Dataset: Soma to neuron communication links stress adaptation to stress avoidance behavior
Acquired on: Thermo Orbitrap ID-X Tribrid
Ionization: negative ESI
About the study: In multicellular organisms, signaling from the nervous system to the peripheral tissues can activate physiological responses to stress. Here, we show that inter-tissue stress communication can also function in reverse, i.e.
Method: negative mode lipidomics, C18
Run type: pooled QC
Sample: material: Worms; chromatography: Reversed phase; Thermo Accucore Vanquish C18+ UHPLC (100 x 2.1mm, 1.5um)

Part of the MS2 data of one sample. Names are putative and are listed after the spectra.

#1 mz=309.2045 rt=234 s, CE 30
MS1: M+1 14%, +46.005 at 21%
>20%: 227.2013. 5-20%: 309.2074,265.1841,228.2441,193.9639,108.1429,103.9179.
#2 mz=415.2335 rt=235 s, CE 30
>20%: 143.0709 [C7H11O3-],87.0088 [C3H3O3-],59.0138 [C2H3O2-]. 5-20%: 112.8702,82.0175,76.0689,50.0648.
#3 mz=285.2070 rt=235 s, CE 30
>20%: 285.2074 [C16H29O4- (precursor)],87.0084 [C3H3O3-],59.0140 [C2H3O2-].
#4 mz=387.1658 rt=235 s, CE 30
>20%: 305.2456,294.0083,192.1488,143.0712 [C7H11O3-],87.0088 [C3H3O3-],59.0138 [C2H3O2-].
#5 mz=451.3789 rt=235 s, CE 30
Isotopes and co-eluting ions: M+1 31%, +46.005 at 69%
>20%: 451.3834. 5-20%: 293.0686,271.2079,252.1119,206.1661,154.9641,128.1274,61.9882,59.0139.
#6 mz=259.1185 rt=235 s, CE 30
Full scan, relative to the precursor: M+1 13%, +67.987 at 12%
>20%: 259.1190 [C12H19O6- (precursor)],99.0453 [C5H7O2-],87.0086 [C3H3O3-],59.0138 [C2H3O2-],57.0346 [C3H5O-]. 5-20%: 162.0861,127.0385,73.0290 [C3H5O2-],68.9860,66.9639.
#7 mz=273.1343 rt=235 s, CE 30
>20%: 273.1353 [C13H21O6- (precursor)],213.0766 [C10H13O5- (C3H8O lost)],113.0611 [C6H9O2-],87.0090 [C3H3O3-],59.0138 [C2H3O2-]. 5-20%: 50.9974.
#8 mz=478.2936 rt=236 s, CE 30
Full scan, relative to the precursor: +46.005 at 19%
>20%: 281.2487 [C18H33O2-],61.9882. 5-20%: 308.7703,214.0484 [C5H13NO6P-],199.1643,103.0110,59.0141 [C2H3O2-].
#9 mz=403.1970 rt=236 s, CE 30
>20%: 87.0085 [C3H3O3-],59.0138 [C2H3O2-]. 5-20%: 139.0759 [C8H11O2-],137.0882,113.0609 [C6H9O2-],61.9134.
#10 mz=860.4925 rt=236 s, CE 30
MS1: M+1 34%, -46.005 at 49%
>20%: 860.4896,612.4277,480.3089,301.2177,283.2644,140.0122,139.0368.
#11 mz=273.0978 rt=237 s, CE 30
>20%: 273.0980 [C12H17O7- (precursor)],255.0851,213.0772 [C10H13O5- (C2H4O2 lost)],169.0884,101.0249 [C4H5O3-],87.0089 [C3H3O3-],59.0139 [C2H3O2-]. 5-20%: 56.9077.
#12 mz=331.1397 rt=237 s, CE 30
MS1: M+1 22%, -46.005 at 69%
>20%: 271.1194 [C13H19O6- (C2H4O2 lost)],59.0140 [C2H3O2-]. 5-20%: 260.1679,99.0454 [C5H7O2-],91.1003,87.0089 [C3H3O3-],53.9980.

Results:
1 (309.2045): Unknown.
2 (415.2335): Composition C21H35O8-; not identified further.
3 (285.2070): Composition C16H29O4-; not identified further.
4 (387.1658): Composition C18H27O9-; not identified further.
5 (451.3789): Unassigned.
6 (259.1185): Composition C12H19O6-; not identified further.
7 (273.1343): Composition C13H21O6-; not identified further.
8 (478.2936): LPE 18:1, C23H46NO7P, [M-H]-; lysophosphatidylethanolamine by its class-specific fragments.
9 (403.1970): Composition C19H31O9-; not identified further.
10 (860.4925): No annotation.
11 (273.0978): Composition C12H17O7-; not identified further.
12 (331.1397): Composition C15H23O8-; not identified further.
